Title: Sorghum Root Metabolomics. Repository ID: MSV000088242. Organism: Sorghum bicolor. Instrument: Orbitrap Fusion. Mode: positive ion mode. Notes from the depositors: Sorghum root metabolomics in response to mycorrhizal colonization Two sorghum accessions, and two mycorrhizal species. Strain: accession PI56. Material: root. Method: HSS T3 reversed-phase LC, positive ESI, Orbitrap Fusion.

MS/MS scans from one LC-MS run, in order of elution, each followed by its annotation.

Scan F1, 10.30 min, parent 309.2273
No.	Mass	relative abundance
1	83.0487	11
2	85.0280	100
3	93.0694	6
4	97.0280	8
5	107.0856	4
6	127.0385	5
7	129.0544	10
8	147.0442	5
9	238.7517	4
Formula only (level 4): C15H32O6, [M+H]+.
Annotated peaks: 83.0487 C5H7O+ | 85.0280 C4H5O2+ | 93.0694 C7H9+ | 97.0280 C5H5O2+ | 127.0385 C6H7O3+ | 129.0544 C6H9O3+

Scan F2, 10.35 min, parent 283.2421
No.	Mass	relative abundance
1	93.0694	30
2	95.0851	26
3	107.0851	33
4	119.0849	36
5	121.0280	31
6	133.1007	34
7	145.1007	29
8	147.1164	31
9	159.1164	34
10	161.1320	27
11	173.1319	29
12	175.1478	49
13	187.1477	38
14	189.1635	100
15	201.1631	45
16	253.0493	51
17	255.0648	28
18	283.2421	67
Ion formula C21H31+; adduct and structure open.
Annotated peaks: 93.0694 C7H9+ | 95.0851 C7H11+ | 107.0851 C8H11+ | 119.0849 C9H11+ | 133.1007 C10H13+ | 145.1007 C11H13+ | 147.1164 C11H15+ | 159.1164 C12H15+ | 161.1320 C12H17+ | 173.1319 C13H17+ | 175.1478 C13H19+ | 187.1477 C14H19+ loss of C7H12 | 189.1635 C14H21+ loss of C7H10 | 201.1631 C15H21+ loss of C6H10 | 283.2421 C21H31+ precursor
Possible structures (probability): 0.23 C=CC1CCC2C3C(O)CC4CC(O)CCC4(C)C3CCC12C as [M+H-2H2O]+ | 0.07 C=CC1CCC2C3CCC4CC(O)CCC4(C)C3CC(O)C12C as [M+H-2H2O]+ | 0.05 C=CC1CCC2C(=CC=C3CCCCC3=C)CCCC12C as [M+H]+ | 0.65 not listed

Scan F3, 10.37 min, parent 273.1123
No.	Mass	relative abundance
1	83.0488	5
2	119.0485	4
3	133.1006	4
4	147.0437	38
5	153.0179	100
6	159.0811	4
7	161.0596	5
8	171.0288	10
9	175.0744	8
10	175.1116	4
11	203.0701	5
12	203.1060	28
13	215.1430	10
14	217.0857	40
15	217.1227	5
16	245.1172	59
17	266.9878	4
Ion formula C16H17O4+; adduct and structure open.
Annotated peaks: 83.0488 C5H7O+ | 147.0437 C9H7O2+ | 153.0179 C7H5O4+ | 161.0596 C10H9O2+ | 175.0744 C11H11O2+ loss of C5H6O2 | 175.1116 C12H15O+ loss of C4H2O3 | 203.0701 C12H11O3+ loss of C4H6O | 203.1060 C13H15O2+ loss of C3H2O2 | 217.0857 C13H13O3+ loss of C3H4O | 245.1172 C15H17O3+ loss of CO

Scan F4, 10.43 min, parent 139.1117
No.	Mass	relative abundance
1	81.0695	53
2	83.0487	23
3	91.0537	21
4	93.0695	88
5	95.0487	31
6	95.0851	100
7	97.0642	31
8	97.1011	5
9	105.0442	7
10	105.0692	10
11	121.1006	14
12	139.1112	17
Ion formula C9H15O+; adduct and structure open.
Annotated peaks: 81.0695 C6H9+ loss of C3H6O | 83.0487 C5H7O+ loss of C4H8 | 91.0537 C7H7+ loss of C2H8O | 93.0695 C7H9+ loss of C2H6O | 95.0487 C6H7O+ loss of C3H8 | 95.0851 C7H11+ loss of C2H4O | 97.0642 C6H9O+ loss of C3H6 | 97.1011 C7H13+ loss of C2H2O | 105.0692 C8H9+ loss of CH6O | 121.1006 C9H13+ loss of H2O | 139.1112 C9H15O+ precursor

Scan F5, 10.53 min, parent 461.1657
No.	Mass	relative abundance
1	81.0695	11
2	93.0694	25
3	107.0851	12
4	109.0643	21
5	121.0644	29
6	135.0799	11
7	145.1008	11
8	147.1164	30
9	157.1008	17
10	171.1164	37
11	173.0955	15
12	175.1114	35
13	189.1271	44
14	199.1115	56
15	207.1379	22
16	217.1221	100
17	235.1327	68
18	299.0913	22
Tentative composition C20H29O12+. Another ion of the same compound would help confirm this.
Annotated peaks: 81.0695 C6H9+ | 93.0694 C7H9+ | 107.0851 C8H11+ | 109.0643 C7H9O+ | 121.0644 C8H9O+ | 135.0799 C9H11O+ | 145.1008 C11H13+ | 147.1164 C11H15+ | 157.1008 C12H13+ | 171.1164 C13H15+ | 173.0955 C12H13O+ | 175.1114 C12H15O+ | 189.1271 C13H17O+ | 199.1115 C14H15O+ | 207.1379 C13H19O2+ | 217.1221 C14H17O2+ | 235.1327 C14H19O3+ | 299.0913 C17H15O5+

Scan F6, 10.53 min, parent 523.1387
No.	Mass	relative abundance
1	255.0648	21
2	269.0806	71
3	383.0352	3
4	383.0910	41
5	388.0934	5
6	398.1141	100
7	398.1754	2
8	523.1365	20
Tentative composition C31H23O8+. Another ion of the same compound would help confirm this.
Annotated peaks: 255.0648 C15H11O4+ | 269.0806 C16H13O4+ | 383.0910 C24H15O5+ | 398.1141 C25H18O5+• | 523.1365 C31H23O8+ precursor

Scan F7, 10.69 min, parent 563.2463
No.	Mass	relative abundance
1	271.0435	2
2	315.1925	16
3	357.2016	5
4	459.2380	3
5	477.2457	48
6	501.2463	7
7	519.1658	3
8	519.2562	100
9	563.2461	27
Likely formula C27H40O11 ([M+Na]+, ion C27H40NaO11+).
Annotated peaks: 315.1925 C18H28NaO3+ | 357.2016 C20H30NaO4+ | 519.2562 C26H40NaO9+ loss of CO2 | 563.2461 C27H40NaO11+ precursor

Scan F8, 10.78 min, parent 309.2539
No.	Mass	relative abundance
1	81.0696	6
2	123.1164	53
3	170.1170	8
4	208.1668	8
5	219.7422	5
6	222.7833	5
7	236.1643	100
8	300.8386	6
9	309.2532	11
Likely formula C18H32N2O2 ([M+H]+, ion C18H33N2O2+).
Annotated peaks: 81.0696 C6H9+ | 123.1164 C9H15+ | 170.1170 C9H16NO2+ | 236.1643 C14H22NO2+ loss of C4H11N | 309.2532 C18H33N2O2+ precursor

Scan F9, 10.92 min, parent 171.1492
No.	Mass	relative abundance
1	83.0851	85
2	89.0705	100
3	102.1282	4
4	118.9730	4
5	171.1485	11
Likely formula C9H18N2O ([M+H]+, ion C9H19N2O+).
Annotated peaks: 83.0851 C6H11+ loss of C3H8N2O | 89.0705 C3H9N2O+ loss of C6H10 | 171.1485 C9H19N2O+ precursor
Possible structures for C9H18N2O [M+H]+ (probability): 0.37 1-Cyclohexyl-3-ethylurea, CCNC(=O)NC1CCCCC1 | 0.63 not listed

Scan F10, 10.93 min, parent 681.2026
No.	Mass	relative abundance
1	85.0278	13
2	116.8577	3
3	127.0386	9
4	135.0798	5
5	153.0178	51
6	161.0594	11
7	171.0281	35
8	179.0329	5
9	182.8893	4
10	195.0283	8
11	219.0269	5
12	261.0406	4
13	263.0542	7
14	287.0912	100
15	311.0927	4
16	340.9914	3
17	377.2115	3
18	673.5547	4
Likely formula C31H36O17 ([M+H]+, ion C31H37O17+). Likely class: Flavonoids.
Annotated peaks: 85.0278 C4H5O2+ | 127.0386 C6H7O3+ | 135.0798 C9H11O+ | 153.0178 C7H5O4+ | 161.0594 C10H9O2+ | 171.0281 C7H7O5+ | 179.0329 C9H7O4+ | 195.0283 C9H7O5+ | 263.0542 C13H11O6+ | 287.0912 C16H15O5+

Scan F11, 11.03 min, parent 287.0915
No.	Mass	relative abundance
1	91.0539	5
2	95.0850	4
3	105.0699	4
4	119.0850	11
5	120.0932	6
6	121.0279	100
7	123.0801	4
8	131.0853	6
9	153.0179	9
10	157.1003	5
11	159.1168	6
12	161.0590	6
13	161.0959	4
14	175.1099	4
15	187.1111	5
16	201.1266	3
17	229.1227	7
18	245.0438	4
Likely formula C16H14O5 ([M+H]+, ion C16H15O5+).
Annotated peaks: 91.0539 C7H7+ | 105.0699 C8H9+ | 119.0850 C9H11+ | 121.0279 C7H5O2+ | 131.0853 C10H11+ | 153.0179 C7H5O4+ | 157.1003 C12H13+ | 161.0590 C10H9O2+ | 187.1111 C13H15O+ loss of C3O4
Possible structures for C16H14O5 [M+H]+ (probability): 0.15 licochalcone B, COc1c(C=CC(=O)c2ccc(O)cc2)ccc(O)c1O | 0.85 not listed

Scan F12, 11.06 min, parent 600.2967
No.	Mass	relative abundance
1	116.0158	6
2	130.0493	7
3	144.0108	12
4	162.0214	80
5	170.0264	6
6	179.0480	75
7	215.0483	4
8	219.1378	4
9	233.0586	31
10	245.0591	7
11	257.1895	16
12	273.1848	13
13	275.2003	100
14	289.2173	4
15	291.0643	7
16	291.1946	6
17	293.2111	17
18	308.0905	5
Ion formula C28H46N3O9S+; adduct and structure open.
Annotated peaks: 116.0158 C4H6NOS+ | 130.0493 C5H8NO3+ | 144.0108 C5H6NO2S+ | 162.0214 C5H8NO3S+ | 170.0264 C7H8NO2S+ | 257.1895 C18H25O+ | 273.1848 C18H25O2+ | 275.2003 C18H27O2+ | 291.1946 C18H27O3+ | 293.2111 C18H29O3+

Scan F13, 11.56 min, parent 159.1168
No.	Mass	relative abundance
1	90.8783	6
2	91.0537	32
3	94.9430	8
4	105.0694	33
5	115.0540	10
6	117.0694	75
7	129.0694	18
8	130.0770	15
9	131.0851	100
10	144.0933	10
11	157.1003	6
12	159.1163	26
Ion formula C12H15+; adduct and structure open.
Annotated peaks: 91.0537 C7H7+ loss of C5H8 | 105.0694 C8H9+ loss of C4H6 | 115.0540 C9H7+ loss of C3H8 | 117.0694 C9H9+ loss of C3H6 | 129.0694 C10H9+ loss of C2H6 | 130.0770 C10H10+• | 131.0851 C10H11+ loss of C2H4 | 144.0933 C11H12+• | 159.1163 C12H15+ precursor

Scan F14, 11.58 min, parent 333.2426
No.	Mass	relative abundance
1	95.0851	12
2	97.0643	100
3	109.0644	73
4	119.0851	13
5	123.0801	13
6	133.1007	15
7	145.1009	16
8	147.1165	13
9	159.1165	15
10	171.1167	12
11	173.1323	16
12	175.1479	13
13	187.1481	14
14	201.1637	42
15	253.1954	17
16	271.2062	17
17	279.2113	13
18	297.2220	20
Likely formula C21H32O3 ([M+H]+, ion C21H33O3+). Likely class: Steroids and steroid derivatives.
Annotated peaks: 95.0851 C7H11+ | 97.0643 C6H9O+ | 109.0644 C7H9O+ | 119.0851 C9H11+ | 123.0801 C8H11O+ | 133.1007 C10H13+ | 145.1009 C11H13+ | 147.1165 C11H15+ | 159.1165 C12H15+ | 171.1167 C13H15+ | 173.1323 C13H17+ | 175.1479 C13H19+ | 187.1481 C14H19+ | 201.1637 C15H21+
Possible structures for C21H32O3 [M+H]+ (probability): 0.19 CC(O)C1(O)CCC2C3CCC4=CC(=O)CCC4(C)C3CCC21C | 0.08 CC(O)C1C(O)CC2C3CCC4=CC(=O)CCC4(C)C3CCC21C | 0.05 CC(O)C1CCC2C3CCC4=CC(=O)CCC4(C)C3CCC12CO | 0.68 not listed

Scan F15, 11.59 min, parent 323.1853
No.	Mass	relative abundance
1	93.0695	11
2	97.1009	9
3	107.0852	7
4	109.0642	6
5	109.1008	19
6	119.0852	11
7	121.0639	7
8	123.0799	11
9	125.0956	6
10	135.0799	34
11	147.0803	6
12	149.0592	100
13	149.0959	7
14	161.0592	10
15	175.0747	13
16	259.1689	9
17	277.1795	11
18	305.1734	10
Ion formula C18H27O5+; adduct and structure open.
Annotated peaks: 93.0695 C7H9+ | 97.1009 C7H13+ | 107.0852 C8H11+ | 109.0642 C7H9O+ | 109.1008 C8H13+ | 119.0852 C9H11+ | 121.0639 C8H9O+ | 123.0799 C8H11O+ | 125.0956 C8H13O+ | 135.0799 C9H11O+ | 147.0803 C10H11O+ | 149.0592 C9H9O2+ | 149.0959 C10H13O+ | 161.0592 C10H9O2+ | 175.0747 C11H11O2+ | 259.1689 C17H23O2+ loss of CH2O2 + H2O | 277.1795 C17H25O3+ loss of CH2O2 | 305.1734 C18H25O4+ loss of H2O

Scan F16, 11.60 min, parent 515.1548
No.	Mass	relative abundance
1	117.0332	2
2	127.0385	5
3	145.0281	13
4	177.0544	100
Tentative composition C26H27O11+. Likely class: Cinnamic acids and derivatives.
Annotated peaks: 127.0385 C6H7O3+ | 145.0281 C9H5O2+ | 177.0544 C10H9O3+

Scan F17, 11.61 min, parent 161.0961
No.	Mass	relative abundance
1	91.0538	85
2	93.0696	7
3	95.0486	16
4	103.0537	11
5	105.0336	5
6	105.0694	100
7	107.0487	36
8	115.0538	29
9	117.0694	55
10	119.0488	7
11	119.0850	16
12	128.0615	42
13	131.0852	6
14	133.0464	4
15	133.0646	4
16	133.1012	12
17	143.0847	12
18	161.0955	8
Ion formula C11H13O+; adduct and structure open.
Annotated peaks: 91.0538 C7H7+ loss of C4H6O | 93.0696 C7H9+ loss of C4H4O | 95.0486 C6H7O+ loss of C5H6 | 103.0537 C8H7+ loss of C3H6O | 105.0336 C7H5O+ loss of C4H8 | 105.0694 C8H9+ loss of C3H4O | 107.0487 C7H7O+ loss of C4H6 | 115.0538 C9H7+ loss of C2H6O | 117.0694 C9H9+ loss of C2H4O | 119.0488 C8H7O+ loss of C3H6 | 119.0850 C9H11+ loss of C2H2O | 128.0615 C10H8+• | 131.0852 C10H11+ loss of CH2O | 133.0646 C9H9O+ loss of C2H4 | 133.1012 C10H13+ loss of CO | 143.0847 C11H11+ loss of H2O | 161.0955 C11H13O+ precursor

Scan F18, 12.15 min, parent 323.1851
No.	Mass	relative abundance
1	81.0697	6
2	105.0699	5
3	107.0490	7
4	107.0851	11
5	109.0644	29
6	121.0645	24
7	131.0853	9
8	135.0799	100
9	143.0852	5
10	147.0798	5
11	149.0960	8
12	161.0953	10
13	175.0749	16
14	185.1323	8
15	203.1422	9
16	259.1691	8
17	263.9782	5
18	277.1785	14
Likely formula C18H26O5 ([M+H]+, ion C18H27O5+).
Annotated peaks: 81.0697 C6H9+ | 105.0699 C8H9+ | 107.0490 C7H7O+ | 107.0851 C8H11+ | 109.0644 C7H9O+ | 121.0645 C8H9O+ | 131.0853 C10H11+ | 135.0799 C9H11O+ | 143.0852 C11H11+ | 147.0798 C10H11O+ | 149.0960 C10H13O+ | 161.0953 C11H13O+ | 175.0749 C11H11O2+ | 185.1323 C14H17+ | 203.1422 C14H19O+ | 259.1691 C17H23O2+ loss of CH2O2 + H2O | 277.1785 C17H25O3+ loss of CH2O2

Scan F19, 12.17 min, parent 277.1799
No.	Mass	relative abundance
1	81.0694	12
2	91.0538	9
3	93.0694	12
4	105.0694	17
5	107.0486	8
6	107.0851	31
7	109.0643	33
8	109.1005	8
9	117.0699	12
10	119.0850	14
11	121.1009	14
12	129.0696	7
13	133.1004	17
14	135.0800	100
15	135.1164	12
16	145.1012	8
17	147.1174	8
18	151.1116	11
Ion formula C17H25O3+; adduct and structure open.
Annotated peaks: 81.0694 C6H9+ | 91.0538 C7H7+ | 93.0694 C7H9+ | 105.0694 C8H9+ | 107.0486 C7H7O+ | 107.0851 C8H11+ | 109.0643 C7H9O+ | 109.1005 C8H13+ | 117.0699 C9H9+ | 119.0850 C9H11+ | 121.1009 C9H13+ | 129.0696 C10H9+ | 133.1004 C10H13+ | 135.0800 C9H11O+ | 135.1164 C10H15+ | 145.1012 C11H13+ | 151.1116 C10H15O+

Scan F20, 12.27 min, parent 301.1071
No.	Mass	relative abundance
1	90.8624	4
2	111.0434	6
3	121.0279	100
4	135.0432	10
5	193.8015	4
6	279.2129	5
Likely formula C17H16O5 ([M+H]+, ion C17H17O5+).
Annotated peaks: 111.0434 C6H7O2+ | 121.0279 C7H5O2+ | 135.0432 C8H7O2+
